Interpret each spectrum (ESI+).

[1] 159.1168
strong (>30%): 131.0856 [C10H11+] 159.1167 [precursor]
medium (5-30%): 55.9351 91.0546 [C7H7+] 105.0702 [C8H9+] 117.0701 [C9H9+] 117.9599 128.9507 129.0701 [C10H9+] 131.0493 141.0700 144.0570 146.9617
weak (<5%): 144.0935
Which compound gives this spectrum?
Ion formula C12H15+; adduct and structure open. Eluted at 4.2 min.

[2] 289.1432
strong (>30%): 161.0595 [C10H9O2+]
medium (5-30%): 162.0629 173.0596 [C11H9O2+] 187.0752 [C12H11O2+] 243.1376 [C16H19O2+] 289.1432 [precursor]
Identity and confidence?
Ion formula C17H21O4+; adduct and structure open. Class: Prenol lipids. Eluted at 4.3 min.

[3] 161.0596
strong (>30%): 105.0702 [C8H9+] 133.0648 [C9H9O+] 161.0596 [precursor]
medium (5-30%): 79.0547 [C6H7+] 91.0547 [C7H7+] 115.0542 [C9H7+] 119.0857 133.1010
weak (<5%): 81.0703 103.0547 [C8H7+] 117.0704 [C9H9+] 131.0491 136.0279 147.0439 [C9H7O2+]
Annotation?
Ion formula C10H9O2+; adduct and structure open. Co-elutes with scan 2, which gives this ion as a fragment: possibly formed in the source. Eluted at 4.4 min.

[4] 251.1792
strong (>30%): 195.1169 [C15H15+] 209.1325 [C16H17+] 251.1797 [precursor]
medium (5-30%): 81.0704 [C6H9+] 95.0860 [C7H11+] 105.0702 [C8H9+] 107.0857 [C8H11+] 109.1016 [C8H13+] 119.0858 [C9H11+] 131.0854 [C10H11+] 181.1012 [C14H13+] 223.1481 [C17H19+] 233.1537 236.1556 [C18H20+•]
What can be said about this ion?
Ion formula C19H23+; adduct and structure open. Eluted at 4.2 min.

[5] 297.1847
strong (>30%): 145.1012 [C11H13+] 251.1794 [C19H23+] 297.1861 [precursor]
medium (5-30%): 111.0810 [C7H11O+] 157.1013 [C12H13+] 169.1017 [C13H13+] 181.1018 [C14H13+] 195.1175 [C15H15+] 209.1334 [C16H17+] 211.1487 [C16H19+] 237.0908 252.1851 265.0865 282.1606
Identity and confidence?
Ion formula C20H25O2+; adduct and structure open. Eluted at 3.9 min.

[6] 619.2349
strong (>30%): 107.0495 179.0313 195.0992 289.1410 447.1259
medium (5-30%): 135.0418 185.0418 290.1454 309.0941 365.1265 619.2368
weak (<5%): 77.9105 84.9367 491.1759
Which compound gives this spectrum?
Not annotated. Eluted at 4.3 min.

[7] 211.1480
strong (>30%): 169.1011 [C13H13+] 211.1481 [precursor]
medium (5-30%): 81.0704 [C6H9+] 131.0857 [C10H11+] 143.0855 [C11H11+] 147.1169 [C11H15+] 155.0854 [C12H11+] 182.1091 [C14H14+•] 183.1168 [C14H15+] 196.1248 [C15H16+•]
weak (<5%): 105.0704 [C8H9+] 119.0857 [C9H11+] 141.0696 [C11H9+] 167.0707
Annotation?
Ion formula C16H19+; adduct and structure open. Eluted at 4.0 min.

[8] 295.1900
strong (>30%): 173.1324 [C13H17+] 213.1639 [C16H21+] 231.1742 [C16H23O+] 295.1878 [precursor]
medium (5-30%): 67.0549 [C5H7+] 81.0704 [C6H9+] 93.0704 [C7H9+] 95.0861 [C7H11+] 121.1014 [C9H13+] 133.1013 [C10H13+] 157.1010 [C12H13+] 259.1695 [C17H23O2+] 277.1798 [C17H25O3+] 277.2149
Best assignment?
Likely formula C17H26O4 ([M+H]+, ion C17H27O4+). Eluted at 4.2 min.

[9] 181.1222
strong (>30%): 67.0550 [C5H7+] 79.0548 [C6H7+] 81.0341 [C5H5O+] 83.0496 [C5H7O+] 91.0547 [C7H7+] 93.0704 [C7H9+] 107.0858 [C8H11+] 121.0650 [C8H9O+] 121.1013 [C9H13+] 135.1169 [C10H15+] 145.1009 [C11H13+] 149.0597 163.1116 [C11H15O+] 181.1221 [precursor]
Identity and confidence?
Ion formula C11H17O2+; adduct and structure open. Eluted at 4.3 min.

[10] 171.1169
strong (>30%): 143.0858 [C11H11+] 156.0934 [C12H12+•] 171.1168 [precursor]
medium (5-30%): 56.9656 89.0713 100.1126 125.9610 128.0623 [C10H8+•] 129.0702 [C10H9+] 130.9663 148.9770
weak (<5%): 55.0549 [C4H7+] 107.0861 [C8H11+] 139.0392
What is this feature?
Ion formula C13H15+; adduct and structure open. Eluted at 3.8 min.

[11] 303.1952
strong (>30%): 107.0858 [C8H11+] 161.0962 [C11H13O+] 257.1898 [C18H25O+] 285.1849 [C19H25O2+] 303.1953 [precursor]
medium (5-30%): 95.0860 [C7H11+] 109.1016 [C8H13+] 123.1169 [C9H15+] 133.1011 [C10H13+] 135.0805 [C9H11O+] 149.0962 [C10H13O+] 151.1119 [C10H15O+] 159.1172 [C12H15+] 239.1788
What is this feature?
Ion formula C19H27O3+; adduct and structure open. Eluted at 3.9 min.

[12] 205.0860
strong (>30%): 117.0701 [C9H9+] 145.0648 [C10H9O+] 173.0597 [C11H9O2+]
medium (5-30%): 115.0544 [C9H7+] 146.0682 155.0604 161.0594 [C10H9O2+] 190.0624 205.0858 [precursor]
weak (<5%): 159.1167 174.0627
Annotation?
Ion formula C12H13O3+; adduct and structure open. Eluted at 3.8 min.

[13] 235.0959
strong (>30%): 117.0704 [C9H9+] 145.0648 [C10H9O+] 147.0804 [C10H11O+] 173.0596 [C11H9O2+] 175.0752 [C11H11O2+] 190.0622 [C11H10O3+•] 203.0690 217.0867 [C13H13O3+] 235.0961 [precursor]
medium (5-30%): 81.0705 [C6H9+] 93.0703 [C7H9+] 119.0857 [C9H11+] 205.0858 [C12H13O3+] 217.1586
Identity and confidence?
Ion formula C13H15O4+; adduct and structure open. Eluted at 3.8 min.

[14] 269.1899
strong (>30%): 269.1898 [precursor]
medium (5-30%): 133.1009 [C10H13+] 145.1011 [C11H13+] 147.0805 [C10H11O+] 157.1012 [C12H13+] 163.1118 [C11H15O+] 169.1017 [C13H13+] 171.1168 [C13H15+] 195.1168 [C15H15+] 199.1481 [C15H19+] 211.1482 [C16H19+] 227.1423 247.0851 251.1786
Best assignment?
Ion formula C19H25O+; adduct and structure open. Eluted at 3.9 min.

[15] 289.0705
strong (>30%): 107.0494 [C7H7O+] 149.0233 [C8H5O3+] 153.0181 [C7H5O4+] 215.0702 [C13H11O3+] 243.0650 [C14H11O4+]
medium (5-30%): 127.0391 [C6H7O3+] 135.0440 [C8H7O2+] 167.0338 [C8H7O4+] 171.0286 195.0287 [C9H7O5+] 243.1743 271.0595 271.1688 289.0702 [precursor]
Identity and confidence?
Level 2: Dihydrokaempferol | C15H12O6 | [M+H]+ | O=C1c2c(O)cc(O)cc2OC(c2ccc(O)cc2)C1O. Eluted at 4.0 min.

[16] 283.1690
strong (>30%): 85.0653 [C5H9O+] 225.1272 [C16H17O+] 283.1692 [precursor]
medium (5-30%): 59.0499 [C3H7O+] 265.1588 [C19H21O+]
weak (<5%): 155.0851 [C12H11+] 181.1008 [C14H13+] 195.0806 [C14H11O+] 197.0959 [C14H13O+] 197.1324 [C15H17+] 199.1120 [C14H15O+] 207.1170 [C16H15+] 237.1637 [C18H21+] 250.1351
What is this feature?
Ion formula C19H23O2+; adduct and structure open. Eluted at 4.0 min.

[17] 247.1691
strong (>30%): 201.1639 [C15H21+] 229.1586 [C16H21O+] 247.1692 [precursor]
medium (5-30%): 95.0860 [C7H11+] 97.0651 [C6H9O+] 109.1015 [C8H13+] 119.0857 [C9H11+] 133.1013 [C10H13+] 145.1012 [C11H13+] 159.0805 [C11H11O+] 159.1169 [C12H15+] 173.0966 [C12H13O+] 187.1481 [C14H19+] 219.1739 [C15H23O+]
Best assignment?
Ion formula C16H23O2+; adduct and structure open. Eluted at 3.9 min.

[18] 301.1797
strong (>30%): 85.0653 [C5H9O+] 255.1739 283.1692 [C19H23O2+] 301.1793 [precursor]
medium (5-30%): 59.0499 [C3H7O+] 131.0858 [C10H11+] 147.1168 [C11H15+] 193.1219 [C12H17O2+] 199.1117 [C14H15O+] 213.1274 [C15H17O+] 225.1275 [C16H17O+] 237.1638 [C18H21+] 255.1024 265.1586 [C19H21O+]
Which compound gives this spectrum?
Ion formula C19H25O3+; adduct and structure open. Possibly formed in the source. Eluted at 4.0 min.

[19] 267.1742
strong (>30%): 105.0339 [C7H5O+] 211.1116 [C15H15O+] 267.1750 [precursor]
medium (5-30%): 59.0500 [C3H7O+] 81.0705 [C6H9+] 95.0860 [C7H11+] 133.1013 [C10H13+] 157.1015 [C12H13+] 183.1176 [C14H15+] 185.0964 [C13H13O+] 207.1170 [C16H15+] 209.1322 [C16H17+] 225.1275 [C16H17O+] 249.1636 [C19H21+]
Best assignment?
Ion formula C19H23O+; adduct and structure open. Eluted at 4.1 min.

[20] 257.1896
strong (>30%): 147.0805 [C10H11O+] 171.1167 [C13H15+] 257.1896 [precursor]
medium (5-30%): 81.0705 [C6H9+] 91.0547 [C7H7+] 95.0858 [C7H11+] 131.0856 [C10H11+] 145.1011 [C11H13+] 159.0803 [C11H11O+] 183.1171 [C14H15+] 189.0907 197.1327 [C15H17+] 211.1479 [C16H19+] 239.1788
Annotation?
Ion formula C18H25O+; adduct and structure open. Eluted at 4.2 min.

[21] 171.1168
strong (>30%): 55.0550 [C4H7+] 83.0861 [C6H11+] 97.1016 107.0858 [C8H11+] 143.0855 [C11H11+] 171.1167 [precursor]
medium (5-30%): 79.0548 [C6H7+] 81.0705 [C6H9+] 93.0703 [C7H9+] 125.0962 129.0699 [C10H9+] 135.0802 148.9771 156.0933 [C12H12+•]
Annotation?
Ion formula C13H15+; adduct and structure open. Eluted at 4.4 min.

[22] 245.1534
strong (>30%): 199.1479 [C15H19+] 245.1549 [precursor]
medium (5-30%): 97.1016 [C7H13+] 109.1016 [C8H13+] 123.0437 [C7H7O2+] 125.0963 [C8H13O+] 131.0858 [C10H11+] 143.0855 [C11H11+] 157.1012 [C12H13+] 159.1163 [C12H15+] 175.0754 [C11H11O2+] 185.1324 [C14H17+] 189.1121 227.1433 [C16H19O+]
Annotation?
Ion formula C16H21O2+; adduct and structure open. Eluted at 3.9 min.
Chance of each structure: 0.12 Fenestrel, CCC1C(c2ccccc2)=CCC(C(=O)O)C1C as [M+H]+; 0.04 C=C1CCCC2(C)CC3OC(=O)C4(CC4)C3CC12O as [M+H-H2O]+; 0.84 none of these

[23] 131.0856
strong (>30%): 103.0546 [C8H7+] 131.0856 [precursor]
medium (5-30%): 71.9300 72.9378 87.0045 90.9483 91.0547 [C7H7+] 99.0037 107.9507 113.9639 116.0625 122.0195 125.9611 129.0701
What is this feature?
Ion formula C10H11+; adduct and structure open. Eluted at 4.1 min.

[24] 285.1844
strong (>30%): 285.1846 [precursor]
medium (5-30%): 107.0859 [C8H11+] 109.1015 [C8H13+] 119.0859 [C9H11+] 125.0600 [C7H9O2+] 159.1166 [C12H15+] 171.1167 [C13H15+] 183.1168 [C14H15+] 197.1331 [C15H17+] 239.1433 [C17H19O+] 239.1795 [C18H23+] 253.0855 257.1900 [C18H25O+] 267.1748 [C19H23O+]
Identity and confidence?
Ion formula C19H25O2+; adduct and structure open. Eluted at 4.0 min.

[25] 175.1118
strong (>30%): 175.1117 [precursor]
medium (5-30%): 91.0547 [C7H7+] 105.0702 [C8H9+] 119.0857 [C9H11+] 133.1012 [C10H13+] 147.0805 [C10H11O+] 147.1170 [C11H15+] 160.0519 160.0885 [C11H12O+•]
weak (<5%): 121.0651 [C8H9O+] 129.0701 [C10H9+] 131.0857 [C10H11+] 133.0649 [C9H9O+] 157.1013 [C12H13+]
What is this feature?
Ion formula C12H15O+; adduct and structure open. Eluted at 3.8 min.

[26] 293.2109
strong (>30%): 107.0859 [C8H11+] 275.2004 [C18H27O2+] 293.2108 [precursor]
medium (5-30%): 67.0550 [C5H7+] 81.0704 [C6H9+] 93.0703 [C7H9+] 95.0860 [C7H11+] 97.1015 [C7H13+] 105.0702 [C8H9+] 121.1014 [C9H13+] 125.0964 [C8H13O+] 149.0962 [C10H13O+] 151.1116 [C10H15O+] 163.1116 [C11H15O+]
Best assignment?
Ion formula C18H29O3+; adduct and structure open. Class: Fatty Acyls. Eluted at 4.3 min.

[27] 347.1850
strong (>30%): 201.0910 [C13H13O2+] 329.1745 [C20H25O4+] 347.1837 [precursor]
medium (5-30%): 159.0804 [C11H11O+] 161.0598 [C10H9O2+] 202.0943 213.0910 [C14H13O2+] 219.1010 227.1066 [C15H15O2+] 265.1587 [C19H21O+] 283.1690 [C19H23O2+] 301.1789 330.1780
weak (<5%): 187.1117 [C13H15O+]
Annotation?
Ion formula C20H27O5+; adduct and structure open. Class: Prenol lipids. Eluted at 4.0 min.

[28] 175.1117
strong (>30%): 175.1116 [precursor]
medium (5-30%): 67.0549 [C5H7+] 81.0705 [C6H9+] 91.0547 [C7H7+] 105.0703 [C8H9+] 119.0857 [C9H11+] 129.0699 [C10H9+] 131.0855 [C10H11+] 133.1012 [C10H13+] 147.0805 [C10H11O+] 147.1167 [C11H15+] 157.1013 [C12H13+] 160.0515
weak (<5%): 140.0309
Best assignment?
Ion formula C12H15O+; adduct and structure open. Eluted at 4.3 min.

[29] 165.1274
strong (>30%): 147.1167 [C11H15+] 165.1272 [precursor]
medium (5-30%): 67.0549 [C5H7+] 81.0704 [C6H9+] 91.0547 [C7H7+] 93.0703 [C7H9+] 95.0495 [C6H7O+] 95.0857 [C7H11+] 105.0702 [C8H9+] 107.0860 [C8H11+] 109.0649 [C7H9O+] 119.0858 [C9H11+] 121.1014 [C9H13+] 137.0958 [C9H13O+]
Annotation?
Ion formula C11H17O+; adduct and structure open. Eluted at 4.0 min.

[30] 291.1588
strong (>30%): 123.0442 [C7H7O2+] 227.1429 [C16H19O+] 245.1535 [C16H21O2+] 273.1486 [C17H21O3+] 291.1586 [precursor]
medium (5-30%): 93.0704 [C7H9+] 97.0652 [C6H9O+] 107.0859 [C8H11+] 119.0857 [C9H11+] 139.0754 [C8H11O2+] 147.1168 [C11H15+] 163.0753 [C10H11O2+] 189.0910 [C12H13O2+] 273.1845
What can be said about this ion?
Ion formula C17H23O4+; adduct and structure open. Eluted at 4.3 min.

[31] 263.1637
strong (>30%): 217.1586 [C15H21O+] 263.1639 [precursor]
medium (5-30%): 93.0705 [C7H9+] 107.0858 [C8H11+] 109.0654 [C7H9O+] 109.1015 [C8H13+] 119.0858 [C9H11+] 121.1015 [C9H13+] 143.0857 [C11H11+] 147.0805 [C10H11O+] 159.1169 [C12H15+] 175.0752 [C11H11O2+] 199.1476 [C15H19+] 245.1544 [C16H21O2+]
Best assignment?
Ion formula C16H23O3+; adduct and structure open. Eluted at 3.9 min.
Chance of each structure: 0.30 CC1CCCC=CC2CC(O)CC2C(O)C=CC(=O)O1 as [M+H-H2O]+; 0.03 CC1(C(=O)O)CCCC2(C)C3=C(CCC12)C(=O)CC3 as [M+H]+; 0.67 none of these

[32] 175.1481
strong (>30%): 119.0857 [C9H11+] 133.1012 [C10H13+] 175.1481 [precursor]
medium (5-30%): 69.0706 [C5H9+] 81.0704 [C6H9+] 91.0548 [C7H7+] 95.0860 [C7H11+] 105.0702 [C8H9+] 107.0861 [C8H11+] 131.0857 [C10H11+] 147.0806 147.1168 [C11H15+] 157.1011 160.0517
Annotation?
Ion formula C13H19+; adduct and structure open. Eluted at 4.1 min.
Chance of each structure for C13H20O [M+H-H2O]+: 0.07 2,5,5-trimethyl-1,3,6,7-tetrahydronaphthalen-2-ol, CC1(O)CC=C2C(=CCCC2(C)C)C1; 0.04 1,4,4,7a-tetramethyl-2,4,5,7a-tetrahydro-1H-inden-2-ol, CC1C(O)C=C2C(C)(C)CC=CC21C; 0.89 none of these

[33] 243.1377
strong (>30%): 121.0649 [C8H9O+] 161.0596 [C10H9O2+] 187.0757 [C12H11O2+] 197.1326 [C15H17+] 243.1384 [precursor]
medium (5-30%): 91.0547 [C7H7+] 95.0860 [C7H11+] 105.0338 [C7H5O+] 109.1013 [C8H13+] 161.0962 [C11H13O+] 173.0596 [C11H9O2+] 187.1120 [C13H15O+] 215.1797 225.1640
What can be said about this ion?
Ion formula C16H19O2+; adduct and structure open. Eluted at 4.4 min.

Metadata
MS platform: Q Exactive
Sample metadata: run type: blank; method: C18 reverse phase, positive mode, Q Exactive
Study: ONR Primary - Stool and Plasma
Accession: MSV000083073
